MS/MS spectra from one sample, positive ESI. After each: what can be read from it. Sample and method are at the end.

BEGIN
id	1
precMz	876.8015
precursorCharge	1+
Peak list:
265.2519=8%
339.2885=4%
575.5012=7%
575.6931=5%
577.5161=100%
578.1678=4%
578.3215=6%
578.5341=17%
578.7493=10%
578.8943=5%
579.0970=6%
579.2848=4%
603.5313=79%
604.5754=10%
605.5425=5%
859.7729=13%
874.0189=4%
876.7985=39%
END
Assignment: Lipid: TG 52:2 (C55H102O6, [M+NH4]+). Sum composition; the individual chains are not resolved. Elutes at 633 s.
Annotated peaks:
m/z 876.7985 C55H106NO6+ (precursor)
m/z 859.7729 C55H103O6+ loss of NH3
m/z 575.5012 C37H67O4+
m/z 339.2885 C21H39O3+
m/z 265.2519 C18H33O+

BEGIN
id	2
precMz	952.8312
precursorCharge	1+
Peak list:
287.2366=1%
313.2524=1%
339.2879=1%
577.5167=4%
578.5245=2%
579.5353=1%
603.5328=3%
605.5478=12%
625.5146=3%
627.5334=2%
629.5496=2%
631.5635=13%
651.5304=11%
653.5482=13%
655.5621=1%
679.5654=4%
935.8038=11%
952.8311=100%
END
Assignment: Lipid: TG 58:6 (C61H106O6, [M+NH4]+). Elutes at 637 s.
Annotated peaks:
m/z 952.8311 C61H110NO6+ (precursor)
m/z 935.8038 C61H107O6+ loss of NH3
m/z 679.5654 C45H75O4+
m/z 653.5482 C43H73O4+
m/z 631.5635 C41H75O4+
m/z 629.5496 C41H73O4+
m/z 627.5334 C41H71O4+
m/z 605.5478 C39H73O4+
m/z 603.5328 C39H71O4+
m/z 579.5353 C37H71O4+
m/z 577.5167 C37H69O4+
m/z 339.2879 C21H39O3+
m/z 313.2524 C22H33O+
m/z 287.2366 C20H31O+

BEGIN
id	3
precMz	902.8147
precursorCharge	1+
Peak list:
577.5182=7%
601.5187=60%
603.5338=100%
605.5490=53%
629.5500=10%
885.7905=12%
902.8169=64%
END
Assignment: Level 3: TG 54:3 | C57H104O6 | [M+NH4]+. Elutes at 639 s.
Annotated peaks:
m/z 902.8169 C57H108NO6+ (precursor)
m/z 885.7905 C57H105O6+ loss of NH3
m/z 629.5500 C41H73O4+
m/z 605.5490 C39H73O4+
m/z 603.5338 C39H71O4+
m/z 601.5187 C39H69O4+
m/z 577.5182 C37H69O4+

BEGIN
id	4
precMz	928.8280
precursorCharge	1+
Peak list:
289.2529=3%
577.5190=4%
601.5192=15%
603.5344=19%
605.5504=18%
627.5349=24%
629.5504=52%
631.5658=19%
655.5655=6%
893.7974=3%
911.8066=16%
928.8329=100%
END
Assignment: triacylglycerol; TG 56:4; C59H106O6; [M+NH4]+. Elutes at 639 s.
Annotated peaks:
m/z 928.8329 C59H110NO6+ (precursor)
m/z 911.8066 C59H107O6+ loss of NH3
m/z 893.7974 C59H105O5+ loss of H2O + NH3
m/z 655.5655 C43H75O4+
m/z 631.5658 C41H75O4+
m/z 629.5504 C41H73O4+
m/z 627.5349 C41H71O4+
m/z 605.5504 C39H73O4+
m/z 603.5344 C39H71O4+
m/z 601.5192 C39H69O4+
m/z 577.5190 C37H69O4+
m/z 289.2529 C20H33O+

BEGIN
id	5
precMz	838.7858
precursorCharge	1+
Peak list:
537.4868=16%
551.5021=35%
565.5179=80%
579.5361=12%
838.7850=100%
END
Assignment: triacylglycerol; TG 49:0; C52H100O6; [M+NH4]+. Only the total of carbons and double bonds is known. Elutes at 641 s.
Annotated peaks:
m/z 838.7850 C52H104NO6+ (precursor)
m/z 579.5361 C37H71O4+
m/z 565.5179 C36H69O4+
m/z 551.5021 C35H67O4+
m/z 537.4868 C34H65O4+

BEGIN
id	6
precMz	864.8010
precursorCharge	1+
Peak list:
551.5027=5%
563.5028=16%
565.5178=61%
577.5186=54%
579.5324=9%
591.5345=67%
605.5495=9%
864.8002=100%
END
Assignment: [M+NH4]+ of TG 51:1, C54H102O6 (rule-based lipid annotation). Elutes at 641 s.
Annotated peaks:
m/z 864.8002 C54H106NO6+ (precursor)
m/z 605.5495 C39H73O4+
m/z 591.5345 C38H71O4+
m/z 579.5324 C37H71O4+
m/z 577.5186 C37H69O4+
m/z 565.5178 C36H69O4+
m/z 563.5028 C36H67O4+
m/z 551.5027 C35H67O4+

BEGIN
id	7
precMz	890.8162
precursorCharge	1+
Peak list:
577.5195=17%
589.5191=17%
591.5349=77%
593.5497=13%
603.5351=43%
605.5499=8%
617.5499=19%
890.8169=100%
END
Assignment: Level 3: TG 53:2 | C56H104O6 | [M+NH4]+. Sum composition; the individual chains are not resolved. Elutes at 644 s.
Annotated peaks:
m/z 890.8169 C56H108NO6+ (precursor)
m/z 617.5499 C40H73O4+
m/z 605.5499 C39H73O4+
m/z 603.5351 C39H71O4+
m/z 593.5497 C38H73O4+
m/z 591.5349 C38H71O4+
m/z 589.5191 C38H69O4+
m/z 577.5195 C37H69O4+

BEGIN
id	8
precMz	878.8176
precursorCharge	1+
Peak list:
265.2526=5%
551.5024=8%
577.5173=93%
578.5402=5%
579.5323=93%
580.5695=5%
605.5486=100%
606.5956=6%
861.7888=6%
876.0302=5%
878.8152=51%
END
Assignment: Lipid: TG 52:1 (C55H104O6, [M+NH4]+). Only the total of carbons and double bonds is known. Elutes at 645 s.
Annotated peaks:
m/z 878.8152 C55H108NO6+ (precursor)
m/z 861.7888 C55H105O6+ loss of NH3
m/z 605.5486 C39H73O4+
m/z 580.5695 C37H74NO3+
m/z 579.5323 C37H71O4+
m/z 577.5173 C37H69O4+
m/z 551.5024 C35H67O4+
m/z 265.2526 C18H33O+

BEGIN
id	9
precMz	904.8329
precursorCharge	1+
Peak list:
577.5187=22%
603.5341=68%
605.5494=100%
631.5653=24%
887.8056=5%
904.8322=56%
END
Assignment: triacylglycerol; TG 54:2; C57H106O6; [M+NH4]+. Only the total of carbons and double bonds is known. Elutes at 646 s.
Annotated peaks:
m/z 904.8322 C57H110NO6+ (precursor)
m/z 887.8056 C57H107O6+ loss of NH3
m/z 631.5653 C41H75O4+
m/z 605.5494 C39H73O4+
m/z 603.5341 C39H71O4+
m/z 577.5187 C37H69O4+

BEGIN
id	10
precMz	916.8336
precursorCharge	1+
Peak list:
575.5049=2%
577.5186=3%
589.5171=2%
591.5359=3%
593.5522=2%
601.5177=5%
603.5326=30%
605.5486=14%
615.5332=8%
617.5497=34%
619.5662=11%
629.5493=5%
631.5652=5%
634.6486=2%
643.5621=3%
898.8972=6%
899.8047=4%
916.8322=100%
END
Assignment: Lipid: TG 55:3 (C58H106O6, [M+NH4]+). Elutes at 646 s.
Annotated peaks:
m/z 916.8322 C58H110NO6+ (precursor)
m/z 899.8047 C58H107O6+ loss of NH3
m/z 634.6486 C42H84NO2+
m/z 631.5652 C41H75O4+
m/z 629.5493 C41H73O4+
m/z 619.5662 C40H75O4+
m/z 617.5497 C40H73O4+
m/z 615.5332 C40H71O4+
m/z 605.5486 C39H73O4+
m/z 603.5326 C39H71O4+
m/z 601.5177 C39H69O4+
m/z 593.5522 C38H73O4+
m/z 591.5359 C38H71O4+
m/z 589.5171 C38H69O4+
m/z 577.5186 C37H69O4+
m/z 575.5049 C37H67O4+

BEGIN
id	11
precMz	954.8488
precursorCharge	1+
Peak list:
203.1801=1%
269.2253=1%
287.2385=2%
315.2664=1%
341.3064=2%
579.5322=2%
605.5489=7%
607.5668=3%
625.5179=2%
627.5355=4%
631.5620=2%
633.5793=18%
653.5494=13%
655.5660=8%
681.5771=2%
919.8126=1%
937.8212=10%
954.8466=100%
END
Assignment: triacylglycerol; TG 58:5; C61H108O6; [M+NH4]+. Elutes at 647 s.
Annotated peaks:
m/z 954.8466 C61H112NO6+ (precursor)
m/z 937.8212 C61H109O6+ loss of NH3
m/z 919.8126 C61H107O5+ loss of H2O + NH3
m/z 655.5660 C43H75O4+
m/z 653.5494 C43H73O4+
m/z 633.5793 C41H77O4+
m/z 627.5355 C41H71O4+
m/z 625.5179 C41H69O4+
m/z 607.5668 C39H75O4+
m/z 605.5489 C39H73O4+
m/z 579.5322 C37H71O4+
m/z 341.3064 C21H41O3+
m/z 287.2385 C20H31O+
m/z 269.2253 C20H29+
m/z 203.1801 C15H23+

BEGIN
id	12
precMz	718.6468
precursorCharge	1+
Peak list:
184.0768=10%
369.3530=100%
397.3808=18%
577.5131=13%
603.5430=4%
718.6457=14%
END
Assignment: Fragments are those of a cholesteryl ester. Mass fits CE 22:4, C49H80O2, as [M+NH4]+. Elutes at 650 s.
Annotated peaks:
m/z 718.6457 C49H84NO2+ (precursor)
m/z 369.3530 C27H45+
m/z 184.0768 C12H10NO+

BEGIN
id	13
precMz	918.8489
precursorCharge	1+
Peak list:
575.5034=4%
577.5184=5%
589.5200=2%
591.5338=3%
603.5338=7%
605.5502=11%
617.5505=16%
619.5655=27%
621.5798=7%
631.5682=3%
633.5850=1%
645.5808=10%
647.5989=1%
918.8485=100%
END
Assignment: Level 3: TG 55:2 | C58H108O6 | [M+NH4]+. Only the total of carbons and double bonds is known. Elutes at 657 s.
Annotated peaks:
m/z 918.8485 C58H112NO6+ (precursor)
m/z 647.5989 C42H79O4+
m/z 645.5808 C42H77O4+
m/z 633.5850 C41H77O4+
m/z 631.5682 C41H75O4+
m/z 621.5798 C40H77O4+
m/z 619.5655 C40H75O4+
m/z 617.5505 C40H73O4+
m/z 605.5502 C39H73O4+
m/z 603.5338 C39H71O4+
m/z 591.5338 C38H71O4+
m/z 589.5200 C38H69O4+
m/z 577.5184 C37H69O4+
m/z 575.5034 C37H67O4+

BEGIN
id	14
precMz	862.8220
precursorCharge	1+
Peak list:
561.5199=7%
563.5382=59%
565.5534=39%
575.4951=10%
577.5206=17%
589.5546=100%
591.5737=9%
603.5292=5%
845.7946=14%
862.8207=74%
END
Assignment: Level 3: C55H104O5 | [M+NH4]+ | TG O-52:2 or isomer. Only the total of carbons and double bonds is known. Class: ether triacylglycerol. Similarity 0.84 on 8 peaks. Elutes at 659 s.
Annotated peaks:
m/z 862.8207 C55H108NO5+ (precursor)
m/z 845.7946 C55H105O5+ loss of NH3
m/z 589.5546 C39H73O3+
m/z 563.5382 C37H71O3+

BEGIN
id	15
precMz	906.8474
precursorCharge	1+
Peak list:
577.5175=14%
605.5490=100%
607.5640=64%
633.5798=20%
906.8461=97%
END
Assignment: [M+NH4]+ of TG 54:1, C57H108O6 (rule-based lipid annotation). Sum composition; the individual chains are not resolved. Elutes at 661 s.
Annotated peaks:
m/z 906.8461 C57H112NO6+ (precursor)
m/z 633.5798 C41H77O4+
m/z 607.5640 C39H75O4+
m/z 605.5490 C39H73O4+
m/z 577.5175 C37H69O4+

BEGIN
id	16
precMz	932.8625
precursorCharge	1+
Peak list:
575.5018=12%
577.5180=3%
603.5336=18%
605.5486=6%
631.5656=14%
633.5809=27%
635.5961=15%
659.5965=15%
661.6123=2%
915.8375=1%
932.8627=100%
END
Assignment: triacylglycerol; TG 56:2; C59H110O6; [M+NH4]+. Elutes at 664 s.
Annotated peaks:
m/z 932.8627 C59H114NO6+ (precursor)
m/z 915.8375 C59H111O6+ loss of NH3
m/z 661.6123 C43H81O4+
m/z 659.5965 C43H79O4+
m/z 635.5961 C41H79O4+
m/z 633.5809 C41H77O4+
m/z 631.5656 C41H75O4+
m/z 605.5486 C39H73O4+
m/z 603.5336 C39H71O4+
m/z 577.5180 C37H69O4+
m/z 575.5018 C37H67O4+

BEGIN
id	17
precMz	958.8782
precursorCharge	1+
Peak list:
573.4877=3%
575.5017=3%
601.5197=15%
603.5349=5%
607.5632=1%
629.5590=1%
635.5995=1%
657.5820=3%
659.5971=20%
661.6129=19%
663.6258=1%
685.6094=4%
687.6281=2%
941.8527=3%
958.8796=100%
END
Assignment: [M+NH4]+ of TG 58:3, C61H112O6 (rule-based lipid annotation). Only the total of carbons and double bonds is known. Elutes at 666 s.
Annotated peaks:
m/z 958.8796 C61H116NO6+ (precursor)
m/z 941.8527 C61H113O6+ loss of NH3
m/z 687.6281 C45H83O4+
m/z 663.6258 C43H83O4+
m/z 661.6129 C43H81O4+
m/z 659.5971 C43H79O4+
m/z 657.5820 C43H77O4+
m/z 635.5995 C41H79O4+
m/z 607.5632 C39H75O4+
m/z 603.5349 C39H71O4+
m/z 601.5197 C39H69O4+
m/z 575.5017 C37H67O4+
m/z 573.4877 C37H65O4+

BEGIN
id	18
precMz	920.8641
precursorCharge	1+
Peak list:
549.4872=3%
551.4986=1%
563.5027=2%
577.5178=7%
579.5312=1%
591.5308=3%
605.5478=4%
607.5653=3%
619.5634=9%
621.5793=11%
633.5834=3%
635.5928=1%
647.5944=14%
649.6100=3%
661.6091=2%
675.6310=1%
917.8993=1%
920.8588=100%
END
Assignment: triacylglycerol; TG 55:1; C58H110O6; [M+NH4]+. Sum composition; the individual chains are not resolved. Elutes at 670 s.
Annotated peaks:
m/z 920.8588 C58H114NO6+ (precursor)
m/z 675.6310 C44H83O4+
m/z 649.6100 C42H81O4+
m/z 647.5944 C42H79O4+
m/z 633.5834 C41H77O4+
m/z 621.5793 C40H77O4+
m/z 619.5634 C40H75O4+
m/z 607.5653 C39H75O4+
m/z 605.5478 C39H73O4+
m/z 577.5178 C37H69O4+
m/z 563.5027 C36H67O4+
m/z 549.4872 C35H65O4+

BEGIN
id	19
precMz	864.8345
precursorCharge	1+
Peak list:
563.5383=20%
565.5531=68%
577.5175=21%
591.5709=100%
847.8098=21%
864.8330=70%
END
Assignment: Best ion formula, uncertain: C55H110NO5+. Elutes at 670 s.
Annotated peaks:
m/z 864.8330 C55H110NO5+ (precursor)
m/z 847.8098 C55H107O5+ loss of NH3
m/z 591.5709 C39H75O3+
m/z 565.5531 C37H73O3+
m/z 563.5383 C37H71O3+

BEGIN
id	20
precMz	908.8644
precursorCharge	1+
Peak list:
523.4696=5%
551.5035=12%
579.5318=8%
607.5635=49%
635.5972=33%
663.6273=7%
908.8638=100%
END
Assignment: Lipid: TG 54:0 (C57H110O6, [M+NH4]+). Sum composition; the individual chains are not resolved. Elutes at 675 s.
Annotated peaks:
m/z 908.8638 C57H114NO6+ (precursor)
m/z 663.6273 C43H83O4+
m/z 635.5972 C41H79O4+
m/z 607.5635 C39H75O4+
m/z 551.5035 C35H67O4+
m/z 523.4696 C33H63O4+

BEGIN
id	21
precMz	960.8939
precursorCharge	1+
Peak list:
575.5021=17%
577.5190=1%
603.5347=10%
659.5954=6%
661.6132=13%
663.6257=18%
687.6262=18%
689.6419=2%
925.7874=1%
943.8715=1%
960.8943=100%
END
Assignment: triacylglycerol; TG 58:2; C61H114O6; [M+NH4]+. Only the total of carbons and double bonds is known. Elutes at 679 s.
Annotated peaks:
m/z 960.8943 C61H118NO6+ (precursor)
m/z 943.8715 C61H115O6+ loss of NH3
m/z 689.6419 C45H85O4+
m/z 687.6262 C45H83O4+
m/z 663.6257 C43H83O4+
m/z 661.6132 C43H81O4+
m/z 659.5954 C43H79O4+
m/z 603.5347 C39H71O4+
m/z 577.5190 C37H69O4+
m/z 575.5021 C37H67O4+

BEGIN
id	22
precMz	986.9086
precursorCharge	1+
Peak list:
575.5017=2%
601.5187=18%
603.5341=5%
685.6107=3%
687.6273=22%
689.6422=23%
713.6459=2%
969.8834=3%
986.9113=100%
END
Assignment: Level 3: TG 60:3 | C63H116O6 | [M+NH4]+. Only the total of carbons and double bonds is known. Elutes at 679 s.
Annotated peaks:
m/z 986.9113 C63H120NO6+ (precursor)
m/z 969.8834 C63H117O6+ loss of NH3
m/z 713.6459 C47H85O4+
m/z 689.6422 C45H85O4+
m/z 687.6273 C45H83O4+
m/z 685.6107 C45H81O4+
m/z 603.5341 C39H71O4+
m/z 601.5187 C39H69O4+
m/z 575.5017 C37H67O4+

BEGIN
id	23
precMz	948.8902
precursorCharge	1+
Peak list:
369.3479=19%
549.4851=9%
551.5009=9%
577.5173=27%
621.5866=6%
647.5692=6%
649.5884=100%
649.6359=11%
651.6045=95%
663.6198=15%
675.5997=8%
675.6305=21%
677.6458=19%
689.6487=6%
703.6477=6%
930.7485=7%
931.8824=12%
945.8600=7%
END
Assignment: [M+NH4]+ of TG 57:1, C60H114O6 (rule-based lipid annotation). Sum composition; the individual chains are not resolved. Elutes at 687 s.
Annotated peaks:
m/z 689.6487 C45H85O4+
m/z 677.6458 C44H85O4+
m/z 675.6305 C44H83O4+
m/z 577.5173 C37H69O4+
m/z 551.5009 C35H67O4+
m/z 549.4851 C35H65O4+

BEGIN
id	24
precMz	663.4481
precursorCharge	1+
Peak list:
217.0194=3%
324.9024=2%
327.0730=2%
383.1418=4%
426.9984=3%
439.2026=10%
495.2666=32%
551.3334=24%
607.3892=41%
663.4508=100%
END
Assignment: [M+H]+ of C42H63O4P: Tris(2,4-di-tert-butylphenyl)phosphate, CC(C)(C)c1ccc(OP(=O)(Oc2ccc(C(C)(C)C)cc2C(C)(C)C)Oc2ccc(C(C)(C)C)cc2C(C)(C)C)c(C(C)(C)C)c1, or an isomer much like it. Confidence 0.94. Elutes at 688 s.
Annotated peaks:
m/z 663.4508 C42H64O4P+ (precursor)
m/z 607.3892 C38H56O4P+ loss of C4H8
m/z 495.2666 C30H40O4P+
m/z 439.2026 C26H32O4P+
m/z 383.1418 C22H24O4P+
Possible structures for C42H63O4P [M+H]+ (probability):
Tris(2,4-di-tert-butylphenyl)phosphate, CC(C)(C)c1ccc(OP(=O)(Oc2ccc(C(C)(C)C)cc2C(C)(C)C)Oc2ccc(C(C)(C)C)cc2C(C)(C)C)c(C(C)(C)C)c1 0.47
something else 0.53

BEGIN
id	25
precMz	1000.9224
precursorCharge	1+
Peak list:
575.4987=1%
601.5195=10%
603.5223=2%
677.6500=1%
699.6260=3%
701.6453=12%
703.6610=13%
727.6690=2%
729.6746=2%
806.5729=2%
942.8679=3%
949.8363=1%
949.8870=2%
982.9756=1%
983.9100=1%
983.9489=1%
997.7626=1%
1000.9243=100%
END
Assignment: Level 3: TG 61:3 | C64H118O6 | [M+NH4]+. Sum composition; the individual chains are not resolved. Elutes at 690 s.
Annotated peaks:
m/z 1000.9243 C64H122NO6+ (precursor)
m/z 949.8870 C63H115NO4+•
m/z 729.6746 C48H89O4+
m/z 703.6610 C46H87O4+
m/z 701.6453 C46H85O4+
m/z 699.6260 C46H83O4+
m/z 601.5195 C39H69O4+

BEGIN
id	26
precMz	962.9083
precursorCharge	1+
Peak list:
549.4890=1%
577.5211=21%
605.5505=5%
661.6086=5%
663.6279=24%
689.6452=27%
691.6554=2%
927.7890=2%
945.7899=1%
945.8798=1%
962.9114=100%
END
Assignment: [M+NH4]+ of TG 58:1, C61H116O6 (rule-based lipid annotation). Elutes at 694 s.
Annotated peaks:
m/z 962.9114 C61H120NO6+ (precursor)
m/z 689.6452 C45H85O4+
m/z 663.6279 C43H83O4+
m/z 605.5505 C39H73O4+
m/z 577.5211 C37H69O4+
m/z 549.4890 C35H65O4+

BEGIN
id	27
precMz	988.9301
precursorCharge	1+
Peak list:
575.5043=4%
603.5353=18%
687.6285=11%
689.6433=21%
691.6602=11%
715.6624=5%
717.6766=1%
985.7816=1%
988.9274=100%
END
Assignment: [M+NH4]+ of TG 60:2, C63H118O6 (rule-based lipid annotation). Sum composition; the individual chains are not resolved. Elutes at 695 s.
Annotated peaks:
m/z 988.9274 C63H122NO6+ (precursor)
m/z 717.6766 C47H89O4+
m/z 715.6624 C47H87O4+
m/z 691.6602 C45H87O4+
m/z 689.6433 C45H85O4+
m/z 687.6285 C45H83O4+
m/z 603.5353 C39H71O4+
m/z 575.5043 C37H67O4+

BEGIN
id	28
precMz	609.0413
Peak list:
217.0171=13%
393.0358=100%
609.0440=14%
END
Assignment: No confident match or formula. Elutes at 708 s.

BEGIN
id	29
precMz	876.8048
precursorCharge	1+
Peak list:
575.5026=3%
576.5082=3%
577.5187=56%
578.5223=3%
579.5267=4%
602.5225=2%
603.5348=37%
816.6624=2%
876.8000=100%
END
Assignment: Level 3: TG 52:2 | C55H102O6 | [M+NH4]+. Elutes at 718 s.
Annotated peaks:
m/z 876.8000 C55H106NO6+ (precursor)
m/z 603.5348 C39H71O4+
m/z 577.5187 C37H69O4+
m/z 575.5026 C37H67O4+

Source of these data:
Species: Homo sapiens
Material: plasma
Method: QTOF positive mode
Study: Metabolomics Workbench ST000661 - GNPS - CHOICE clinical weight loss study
